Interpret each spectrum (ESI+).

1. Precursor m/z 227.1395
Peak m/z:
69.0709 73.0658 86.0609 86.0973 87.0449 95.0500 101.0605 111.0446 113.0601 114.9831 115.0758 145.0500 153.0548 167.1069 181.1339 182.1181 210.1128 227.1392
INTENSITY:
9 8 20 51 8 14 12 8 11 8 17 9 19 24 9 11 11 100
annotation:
[C5H9+] [C4H9O+] [C4H8NO+] [C5H12N+] [C4H7O2+] [C6H7O+] [C5H9O2+] [C6H7O2+] [C6H9O2+] - [C6H11O2+] - [C8H9O3+] [C10H15O2+] [C10H17N2O+] [C10H16NO2+] [C11H16NO3+] [precursor]
Best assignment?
Ion C11H19N2O3+, likely [M+H]+ of C11H18N2O3; structure open. Class: Carboxylic acids and derivatives. Estimated probability 0.94. Retention 4.1 min.
Ranked candidates for C11H18N2O3 [M+H]+: 0.10 CCC(C)C1NC(=O)C2C(O)CCN2C1=O; 0.03 CCC(C)C1NC(=O)C2CCC(O)N2C1=O; 0.87 not listed

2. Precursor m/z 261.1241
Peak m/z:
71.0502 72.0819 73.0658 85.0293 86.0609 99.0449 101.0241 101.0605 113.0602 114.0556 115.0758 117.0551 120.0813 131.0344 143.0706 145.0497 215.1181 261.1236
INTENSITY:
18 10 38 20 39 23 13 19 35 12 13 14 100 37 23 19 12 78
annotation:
[C4H7O+] [C4H10N+] [C4H9O+] [C4H5O2+] [C4H8NO+] [C5H7O2+] [C4H5O3+] [C5H9O2+] [C6H9O2+] [C5H8NO2+] [C6H11O2+] [C5H9O3+] [C8H10N+] - - - [C13H15N2O+] -
Which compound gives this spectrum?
Ion C14H17N2O3+, likely [M+H]+ of C14H16N2O3; structure open. Class: Carboxylic acids and derivatives. Estimated probability 0.95. Retention 4.1 min.
Ranked candidates for C14H16N2O3 [M+H]+: 0.13 cyclo(Phe-4-Hyp), O=C1C(Cc2ccccc2)N=C(O)C2CC(O)CN12; 0.13 cyclo(-L-Phe-D-6-Hyp), O=C1C(Cc2ccccc2)N=C(O)C2(O)CCCN12; 0.74 not listed

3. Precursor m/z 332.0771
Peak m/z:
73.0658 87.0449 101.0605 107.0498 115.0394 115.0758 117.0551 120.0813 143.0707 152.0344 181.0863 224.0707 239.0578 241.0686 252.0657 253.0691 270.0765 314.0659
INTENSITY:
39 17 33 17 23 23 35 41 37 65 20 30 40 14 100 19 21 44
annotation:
- [C4H7O2+] - [C7H7O+] [C5H7O3+] - - [C8H10N+] - [C7H6NO3+] - [C14H10NO2+] [C14H9NO3+•] - [C15H10NO3+] - [C15H12NO4+] [C16H12NO6+]
Best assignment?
C16H14NO7+ fits the precursor and fragments; [M+H]+ of C16H13NO7. Structure not assigned. Retention 4.2 min.

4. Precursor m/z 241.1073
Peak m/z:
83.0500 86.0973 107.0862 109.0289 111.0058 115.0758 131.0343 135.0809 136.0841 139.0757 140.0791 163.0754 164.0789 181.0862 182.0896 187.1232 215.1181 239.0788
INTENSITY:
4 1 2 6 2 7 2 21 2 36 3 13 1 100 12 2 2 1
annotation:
- - - [C6H5O2+] - [C6H11O2+] - [C9H11O+] - [C8H11O2+] - [C10H11O2+] - [C10H13O3+] - - - -
What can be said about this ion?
Tentative composition C12H17O5+. Estimated probability 0.61. Retention 4.3 min.

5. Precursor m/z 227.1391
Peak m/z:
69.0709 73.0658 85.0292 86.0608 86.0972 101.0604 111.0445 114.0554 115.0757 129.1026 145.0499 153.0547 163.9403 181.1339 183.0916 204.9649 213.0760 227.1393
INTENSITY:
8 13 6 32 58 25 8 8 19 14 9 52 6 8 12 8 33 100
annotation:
[C5H9+] [C4H9O+] [C4H5O2+] [C4H8NO+] [C5H12N+] [C5H9O2+] [C6H7O2+] [C5H8NO2+] [C6H11O2+] [C6H13N2O+] - [C8H9O3+] - [C10H17N2O+] - - - [precursor]
Identity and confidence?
Ion C11H19N2O3+, likely [M+H]+ of C11H18N2O3; structure open. Class: Carboxylic acids and derivatives. Estimated probability 0.95. Retention 4.3 min.
Ranked candidates for C11H18N2O3 [M+H]+: 0.06 CCC(C)C1NC(=O)C2C(O)CCN2C1=O; 0.05 CCC(C)C1NC(=O)C2CC(O)CN2C1=O; 0.03 CCC(C)C1NC(=O)C2CCC(O)N2C1=O; 0.86 not listed

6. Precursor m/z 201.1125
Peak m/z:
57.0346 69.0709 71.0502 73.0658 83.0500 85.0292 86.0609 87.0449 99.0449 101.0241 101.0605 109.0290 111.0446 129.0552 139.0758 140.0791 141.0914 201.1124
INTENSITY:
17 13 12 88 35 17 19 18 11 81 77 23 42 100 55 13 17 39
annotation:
[C3H5O+] [C5H9+] [C4H7O+] [C4H9O+] [C5H7O+] [C4H5O2+] - [C4H7O2+] [C5H7O2+] [C4H5O3+] [C5H9O2+] [C6H5O2+] [C6H7O2+] [C6H9O3+] [C8H11O2+] - [C8H13O2+] [precursor]
Annotation?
Composition C10H17O4+; not identified further. Estimated probability 0.97. Retention 4.4 min.

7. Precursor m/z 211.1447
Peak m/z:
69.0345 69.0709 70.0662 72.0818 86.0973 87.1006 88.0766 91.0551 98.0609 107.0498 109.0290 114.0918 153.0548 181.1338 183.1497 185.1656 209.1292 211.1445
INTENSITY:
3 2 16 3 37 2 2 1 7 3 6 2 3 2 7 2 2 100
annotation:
[C4H5O+] [C5H9+] [C4H8N+] [C4H10N+] [C5H12N+] - [C4H10NO+] - [C5H8NO+] [C7H7O+] [C6H5O2+] [C6H12NO+] - [C10H17N2O+] [C10H19N2O+] - - [precursor]
Identity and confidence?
Ion C11H19N2O2+, likely [M+H]+ of C11H18N2O2; structure open. Class: Carboxylic acids and derivatives. Estimated probability 0.88. Retention 4.4 min.
Ranked candidates for C11H18N2O2 [M+H]+: 0.17 Cyclo(proline-leucine), CC(C)CC1NC(=O)C2CCCN2C1=O; 0.83 not listed

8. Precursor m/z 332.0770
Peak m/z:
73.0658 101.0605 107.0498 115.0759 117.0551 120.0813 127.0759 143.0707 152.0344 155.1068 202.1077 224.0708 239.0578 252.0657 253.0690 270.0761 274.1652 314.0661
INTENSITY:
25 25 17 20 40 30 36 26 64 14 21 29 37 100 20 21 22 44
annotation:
- - [C7H7O+] - - [C8H10N+] - - [C7H6NO3+] - - [C14H10NO2+] [C14H9NO3+•] [C15H10NO3+] - [C15H12NO4+] - [C16H12NO6+]
What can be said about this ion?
Formula only (level 4): C16H13NO7, [M+H]+. Retention 4.4 min.

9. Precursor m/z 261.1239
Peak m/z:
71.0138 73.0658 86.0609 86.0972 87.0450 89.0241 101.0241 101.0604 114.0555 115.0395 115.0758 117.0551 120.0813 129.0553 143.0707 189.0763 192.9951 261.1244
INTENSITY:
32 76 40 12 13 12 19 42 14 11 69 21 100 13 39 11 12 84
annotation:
[C3H3O2+] [C4H9O+] [C4H8NO+] [C5H12N+] [C4H7O2+] [C3H5O3+] [C4H5O3+] [C5H9O2+] [C5H8NO2+] [C5H7O3+] [C6H11O2+] [C5H9O3+] [C8H10N+] [C6H9O3+] - - - [precursor]
Identity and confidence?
Ion C14H17N2O3+, likely [M+H]+ of C14H16N2O3; structure open. Class: Carboxylic acids and derivatives. Estimated probability 0.96. Retention 4.4 min.
Ranked candidates for C14H16N2O3 [M+H]+: 0.13 cyclo(Phe-4-Hyp), O=C1C(Cc2ccccc2)N=C(O)C2CC(O)CN12; 0.13 cyclo(-L-Phe-D-6-Hyp), O=C1C(Cc2ccccc2)N=C(O)C2(O)CCCN12; 0.74 not listed

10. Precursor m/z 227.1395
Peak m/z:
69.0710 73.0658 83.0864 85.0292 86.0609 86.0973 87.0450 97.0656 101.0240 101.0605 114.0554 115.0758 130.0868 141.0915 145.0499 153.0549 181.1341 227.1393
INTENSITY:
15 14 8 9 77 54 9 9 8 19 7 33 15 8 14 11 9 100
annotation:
[C5H9+] [C4H9O+] [C6H11+] [C4H5O2+] [C4H8NO+] [C5H12N+] [C4H7O2+] [C6H9O+] [C4H5O3+] [C5H9O2+] [C5H8NO2+] [C6H11O2+] [C6H12NO2+] [C8H13O2+] - [C8H9O3+] [C10H17N2O+] [precursor]
Which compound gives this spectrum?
Ion C11H19N2O3+, likely [M+H]+ of C11H18N2O3; structure open. Class: Carboxylic acids and derivatives. Estimated probability 0.95. Retention 4.5 min.
Ranked candidates for C11H18N2O3 [M+H]+: 0.06 CCC(C)C1NC(=O)C2C(O)CCN2C1=O; 0.05 CCC(C)C1NC(=O)C2CC(O)CN2C1=O; 0.03 CCC(C)C1NC(=O)C2CCC(O)N2C1=O; 0.86 not listed

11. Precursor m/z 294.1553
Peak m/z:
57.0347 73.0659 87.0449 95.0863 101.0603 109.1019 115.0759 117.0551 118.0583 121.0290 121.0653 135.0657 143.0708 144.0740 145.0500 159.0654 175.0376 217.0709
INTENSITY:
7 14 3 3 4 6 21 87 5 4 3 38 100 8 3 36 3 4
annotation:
[C3H5O+] [C4H9O+] - - [C5H9O2+] [C8H13+] [C6H11O2+] [C5H9O3+] - - - [C5H11O4+] - - - [C7H11O4+] - -
What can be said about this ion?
Ion C12H24NO7+, likely [M+NH4]+ of C12H20O7; structure open. Estimated probability 0.91. Retention 4.5 min.

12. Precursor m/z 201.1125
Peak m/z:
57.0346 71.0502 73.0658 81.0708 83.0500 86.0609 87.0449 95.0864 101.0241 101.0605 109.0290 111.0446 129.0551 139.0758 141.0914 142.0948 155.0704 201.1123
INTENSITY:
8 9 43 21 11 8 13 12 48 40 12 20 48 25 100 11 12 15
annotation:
[C3H5O+] [C4H7O+] [C4H9O+] [C6H9+] [C5H7O+] - [C4H7O2+] [C7H11+] [C4H5O3+] [C5H9O2+] [C6H5O2+] [C6H7O2+] [C6H9O3+] [C8H11O2+] [C8H13O2+] - [C8H11O3+] [precursor]
What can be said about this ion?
Composition C10H17O4+; not identified further. Estimated probability 0.97. Retention 4.5 min.
Ranked candidates for C10H16O4 [M+H]+: 0.10 1,6-dioxacyclododecane-7,12-dione, O=C1CCCCC(=O)OCCCCO1; 0.90 not listed

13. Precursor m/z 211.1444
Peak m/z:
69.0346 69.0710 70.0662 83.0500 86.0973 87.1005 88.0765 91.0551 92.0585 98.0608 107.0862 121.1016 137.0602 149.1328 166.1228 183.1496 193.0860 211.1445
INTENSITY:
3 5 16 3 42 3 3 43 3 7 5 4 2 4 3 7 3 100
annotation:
[C4H5O+] [C5H9+] [C4H8N+] [C5H7O+] [C5H12N+] - [C4H10NO+] [C7H7+] - [C5H8NO+] [C8H11+] [C9H13+] [C8H9O2+] - [C10H16NO+] [C10H19N2O+] - [precursor]
Which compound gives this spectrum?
Ion C11H19N2O2+, likely [M+H]+ of C11H18N2O2; structure open. Estimated probability 1.00. Retention 4.6 min.
Ranked candidates for C11H18N2O2 [M+H]+: 0.45 Cyclo(proline-leucine), CC(C)CC1NC(=O)C2CCCN2C1=O; 0.55 not listed

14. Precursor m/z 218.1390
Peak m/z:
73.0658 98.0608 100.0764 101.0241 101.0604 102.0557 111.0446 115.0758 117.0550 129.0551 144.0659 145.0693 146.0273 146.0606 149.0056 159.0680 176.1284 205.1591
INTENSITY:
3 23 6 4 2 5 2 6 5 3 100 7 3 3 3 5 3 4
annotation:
- [C5H8NO+] [C5H10NO+] [C4H5O3+] - [C4H8NO2+] - [C6H11O2+] [C5H9O3+] - [C6H10NO3+] - - - - - - -
What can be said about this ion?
Composition C10H20NO4+; not identified further. Class: Carboxylic acids and derivatives. Estimated probability 0.98. Retention 4.6 min.

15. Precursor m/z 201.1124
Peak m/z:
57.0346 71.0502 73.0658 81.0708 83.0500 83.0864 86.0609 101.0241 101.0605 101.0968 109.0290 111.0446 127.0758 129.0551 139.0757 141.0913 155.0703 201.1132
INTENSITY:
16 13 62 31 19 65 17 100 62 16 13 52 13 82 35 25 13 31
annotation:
[C3H5O+] [C4H7O+] [C4H9O+] [C6H9+] [C5H7O+] [C6H11+] - [C4H5O3+] [C5H9O2+] [C6H13O+] [C6H5O2+] [C6H7O2+] [C7H11O2+] [C6H9O3+] [C8H11O2+] [C8H13O2+] [C8H11O3+] [precursor]
What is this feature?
Composition C10H17O4+; not identified further. Estimated probability 0.97. Retention 4.7 min.

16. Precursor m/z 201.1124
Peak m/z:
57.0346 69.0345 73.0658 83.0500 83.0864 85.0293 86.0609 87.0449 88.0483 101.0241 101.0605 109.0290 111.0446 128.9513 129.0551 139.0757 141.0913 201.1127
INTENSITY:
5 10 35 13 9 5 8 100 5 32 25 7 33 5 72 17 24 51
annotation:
[C3H5O+] [C4H5O+] [C4H9O+] [C5H7O+] [C6H11+] [C4H5O2+] - [C4H7O2+] - [C4H5O3+] [C5H9O2+] [C6H5O2+] [C6H7O2+] - [C6H9O3+] [C8H11O2+] [C8H13O2+] [precursor]
Which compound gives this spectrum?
Composition C10H17O4+; not identified further. Estimated probability 0.97. Retention 4.9 min.
Ranked candidates for C10H16O4 [M+H]+: 0.10 1,6-dioxacyclododecane-7,12-dione, O=C1CCCCC(=O)OCCCCO1; 0.90 not listed

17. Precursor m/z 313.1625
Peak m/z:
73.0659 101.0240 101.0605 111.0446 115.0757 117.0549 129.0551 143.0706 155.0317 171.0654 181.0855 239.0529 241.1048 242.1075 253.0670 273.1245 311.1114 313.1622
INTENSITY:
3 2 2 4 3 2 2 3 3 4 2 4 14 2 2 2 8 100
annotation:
[C4H9O+] [C4H5O3+] [C5H9O2+] [C6H7O2+] [C6H11O2+] [C5H9O3+] [C6H9O3+] - [C5H8NaO4+] [C8H11O4+] - - [C10H18NaO5+] - - - - [precursor]
What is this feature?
Ion C14H26NaO6+, likely [M+Na]+ of C14H26O6; structure open. Estimated probability 0.93. Retention 5.0 min.

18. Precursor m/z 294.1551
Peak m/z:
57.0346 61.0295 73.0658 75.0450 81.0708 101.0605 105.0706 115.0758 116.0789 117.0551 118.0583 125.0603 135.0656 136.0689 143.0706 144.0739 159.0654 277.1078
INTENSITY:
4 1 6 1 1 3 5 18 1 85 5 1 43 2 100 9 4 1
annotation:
[C3H5O+] - [C4H9O+] - - - [C8H9+] [C6H11O2+] - [C5H9O3+] - - [C5H11O4+] - - - - -
Identity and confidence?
Ion C12H24NO7+, likely [M+NH4]+ of C12H20O7; structure open. Estimated probability 0.92. Retention 5.1 min.

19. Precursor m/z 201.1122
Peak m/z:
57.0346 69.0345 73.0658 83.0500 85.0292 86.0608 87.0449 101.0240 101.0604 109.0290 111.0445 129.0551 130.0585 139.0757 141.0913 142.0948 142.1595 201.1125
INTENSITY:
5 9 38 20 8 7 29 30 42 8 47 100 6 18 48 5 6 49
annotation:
[C3H5O+] [C4H5O+] [C4H9O+] [C5H7O+] [C4H5O2+] - [C4H7O2+] [C4H5O3+] [C5H9O2+] [C6H5O2+] [C6H7O2+] [C6H9O3+] - [C8H11O2+] [C8H13O2+] - - [precursor]
What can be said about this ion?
Composition C10H17O4+; not identified further. Estimated probability 0.97. Retention 5.1 min.
Ranked candidates for C10H16O4 [M+H]+: 0.10 1,6-dioxacyclododecane-7,12-dione, O=C1CCCCC(=O)OCCCCO1; 0.90 not listed

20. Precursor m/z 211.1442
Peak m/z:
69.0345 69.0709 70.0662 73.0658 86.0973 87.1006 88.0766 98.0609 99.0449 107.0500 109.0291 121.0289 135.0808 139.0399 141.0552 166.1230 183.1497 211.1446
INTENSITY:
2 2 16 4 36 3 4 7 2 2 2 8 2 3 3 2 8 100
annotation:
[C4H5O+] [C5H9+] [C4H8N+] [C4H9O+] [C5H12N+] - [C4H10NO+] [C5H8NO+] [C5H7O2+] [C7H7O+] [C6H5O2+] - [C9H11O+] - - [C10H16NO+] [C10H19N2O+] [precursor]
What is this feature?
Ion C11H19N2O2+, likely [M+H]+ of C11H18N2O2; structure open. Class: Carboxylic acids and derivatives. Estimated probability 1.00. Retention 5.1 min.
Ranked candidates for C11H18N2O2 [M+H]+: 0.45 Cyclo(proline-leucine), CC(C)CC1NC(=O)C2CCCN2C1=O; 0.55 not listed

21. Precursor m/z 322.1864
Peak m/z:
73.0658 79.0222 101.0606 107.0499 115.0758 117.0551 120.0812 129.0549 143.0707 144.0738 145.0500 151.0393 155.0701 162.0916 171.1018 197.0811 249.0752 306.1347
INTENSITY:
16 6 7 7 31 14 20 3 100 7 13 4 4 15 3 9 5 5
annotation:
[C4H9O+] - [C5H9O2+] [C7H7O+] [C6H11O2+] [C5H9O3+] - - - - [C6H9O4+] [C8H7O3+] [C8H11O3+] [C10H12NO+] - - - -
Best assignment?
Composition C14H28NO7+; not identified further. Estimated probability 0.97. Retention 5.2 min.

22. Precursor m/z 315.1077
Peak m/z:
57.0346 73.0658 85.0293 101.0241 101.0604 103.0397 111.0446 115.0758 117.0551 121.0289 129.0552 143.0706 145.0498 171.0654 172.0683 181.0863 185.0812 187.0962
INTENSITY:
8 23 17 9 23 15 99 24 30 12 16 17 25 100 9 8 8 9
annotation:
[C3H5O+] [C4H9O+] [C4H5O2+] [C4H5O3+] [C5H9O2+] [C4H7O3+] [C6H7O2+] [C6H11O2+] [C5H9O3+] [C7H5O2+] [C6H9O3+] - [C6H9O4+] [C8H11O4+] - [C10H13O3+] [C9H13O4+] [C9H15O4+]
Annotation?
Tentative composition C14H19O8+. Estimated probability 0.59. Retention 5.3 min.

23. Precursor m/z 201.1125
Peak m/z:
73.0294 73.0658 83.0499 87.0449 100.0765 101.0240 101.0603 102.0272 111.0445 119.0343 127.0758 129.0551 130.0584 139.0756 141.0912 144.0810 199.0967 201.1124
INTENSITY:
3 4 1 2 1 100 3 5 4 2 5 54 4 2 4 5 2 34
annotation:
- - - - - [C4H5O3+] - - - - [C7H11O2+] [C6H9O3+] - - - - - [precursor]
What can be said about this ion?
Composition C10H17O4+; not identified further. Estimated probability 0.94. Retention 5.3 min.

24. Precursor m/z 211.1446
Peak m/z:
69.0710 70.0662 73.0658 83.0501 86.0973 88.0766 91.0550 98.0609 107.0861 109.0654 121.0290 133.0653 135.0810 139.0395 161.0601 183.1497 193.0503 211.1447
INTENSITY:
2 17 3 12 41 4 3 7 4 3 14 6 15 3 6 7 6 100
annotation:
[C5H9+] [C4H8N+] [C4H9O+] [C5H7O+] [C5H12N+] [C4H10NO+] [C7H7+] [C5H8NO+] [C8H11+] [C7H9O+] - [C9H9O+] [C9H11O+] - - [C10H19N2O+] - [precursor]
Best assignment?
Composition C11H19N2O2+; not identified further. Class: Carboxylic acids and derivatives. Estimated probability 0.92. Retention 5.3 min.

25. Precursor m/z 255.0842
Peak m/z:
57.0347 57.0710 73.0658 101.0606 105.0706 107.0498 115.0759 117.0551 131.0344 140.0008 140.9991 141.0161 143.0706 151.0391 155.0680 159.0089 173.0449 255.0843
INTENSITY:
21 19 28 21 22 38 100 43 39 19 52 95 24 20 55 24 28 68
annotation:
[C3H5O+] [C4H9+] [C4H9O+] [C5H9O2+] [C8H9+] [C7H7O+] [C6H11O2+] [C5H9O3+] [C5H7O4+] - - [C4H6NaO4+] - [C8H7O3+] [C6H12NaO3+] - [C7H9O5+] [precursor]
What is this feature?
Ion C10H16NaO6+, likely [M+Na]+ of C10H16O6; structure open. Another ion of the same compound would help confirm this. Estimated probability 0.91. Retention 5.4 min.

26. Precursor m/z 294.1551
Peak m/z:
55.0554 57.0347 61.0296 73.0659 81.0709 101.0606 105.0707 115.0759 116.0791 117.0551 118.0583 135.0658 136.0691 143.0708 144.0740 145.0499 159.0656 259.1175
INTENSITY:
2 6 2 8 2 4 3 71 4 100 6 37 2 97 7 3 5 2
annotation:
- [C3H5O+] - [C4H9O+] - - - [C6H11O2+] - [C5H9O3+] - [C5H11O4+] - - - - [C7H11O4+] -
What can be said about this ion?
Ion C12H24NO7+, likely [M+NH4]+ of C12H20O7; structure open. Estimated probability 0.92. Retention 5.4 min.

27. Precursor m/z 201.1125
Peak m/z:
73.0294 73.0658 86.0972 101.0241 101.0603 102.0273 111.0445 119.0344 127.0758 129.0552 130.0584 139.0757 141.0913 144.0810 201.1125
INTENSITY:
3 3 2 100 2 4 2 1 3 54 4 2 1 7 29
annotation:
- - - [C4H5O3+] - - - - - [C6H9O3+] - - - - [precursor]
Annotation?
Composition C10H17O4+; not identified further. Estimated probability 0.94. Retention 5.5 min.

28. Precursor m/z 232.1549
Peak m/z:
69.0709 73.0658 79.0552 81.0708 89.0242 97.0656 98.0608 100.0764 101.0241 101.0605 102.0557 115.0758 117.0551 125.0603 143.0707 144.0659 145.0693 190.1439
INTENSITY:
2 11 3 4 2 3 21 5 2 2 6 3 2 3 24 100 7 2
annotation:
- [C4H9O+] - - - - [C5H8NO+] [C5H10NO+] - - [C4H8NO2+] - - - - [C6H10NO3+] - -
Which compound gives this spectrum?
Composition C11H22NO4+; not identified further. Estimated probability 0.91. Retention 5.7 min.

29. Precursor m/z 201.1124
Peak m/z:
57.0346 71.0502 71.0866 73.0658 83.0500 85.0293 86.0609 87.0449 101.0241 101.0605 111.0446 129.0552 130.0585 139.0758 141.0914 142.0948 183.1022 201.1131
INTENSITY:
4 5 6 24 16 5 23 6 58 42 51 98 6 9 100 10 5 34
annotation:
- [C4H7O+] [C5H11+] [C4H9O+] [C5H7O+] [C4H5O2+] - [C4H7O2+] [C4H5O3+] [C5H9O2+] [C6H7O2+] [C6H9O3+] - [C8H11O2+] [C8H13O2+] - [C10H15O3+] [precursor]
What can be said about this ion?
Composition C10H17O4+; not identified further. Estimated probability 0.97. Retention 6.0 min.

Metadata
Species: Fusarium fujikuroi
Instrument: Q Exactive
Study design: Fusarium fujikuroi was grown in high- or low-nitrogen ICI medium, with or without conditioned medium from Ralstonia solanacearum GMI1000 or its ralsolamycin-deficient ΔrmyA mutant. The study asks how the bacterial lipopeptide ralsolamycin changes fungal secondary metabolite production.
Medium: high-nitrogen ICI medium (60 mM NH4NO3)
Material: culture extract
Treatment: unconditioned medium control
Title: Fusarium
